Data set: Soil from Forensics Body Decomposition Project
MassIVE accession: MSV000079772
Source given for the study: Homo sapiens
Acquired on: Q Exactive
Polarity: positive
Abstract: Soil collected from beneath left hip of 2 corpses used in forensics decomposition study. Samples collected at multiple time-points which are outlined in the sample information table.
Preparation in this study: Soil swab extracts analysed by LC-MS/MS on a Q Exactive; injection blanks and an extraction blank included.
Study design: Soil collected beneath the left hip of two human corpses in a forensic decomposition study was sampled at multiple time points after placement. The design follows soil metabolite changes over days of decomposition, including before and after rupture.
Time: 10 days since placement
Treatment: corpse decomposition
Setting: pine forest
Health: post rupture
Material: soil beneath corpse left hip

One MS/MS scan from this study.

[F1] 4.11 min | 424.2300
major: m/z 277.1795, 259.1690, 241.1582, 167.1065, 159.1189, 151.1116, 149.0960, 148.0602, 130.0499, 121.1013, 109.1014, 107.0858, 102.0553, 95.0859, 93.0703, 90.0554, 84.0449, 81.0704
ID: Tentative composition C22H34NO7+.
Annotated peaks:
- 81.0704 C6H9+
- 84.0449 C4H6NO+
- 90.0554 C3H8NO2+
- 93.0703 C7H9+
- 95.0859 C7H11+
- 102.0553 C4H8NO2+
- 107.0858 C8H11+
- 109.1014 C8H13+
- 130.0499 C5H8NO3+
- 148.0602 C5H10NO4+
- 149.0960 C10H13O+
- 151.1116 C10H15O+
- 167.1065 C10H15O2+
- 241.1582 C17H21O+
- 259.1690 C17H23O2+
- 277.1795 C17H25O3+
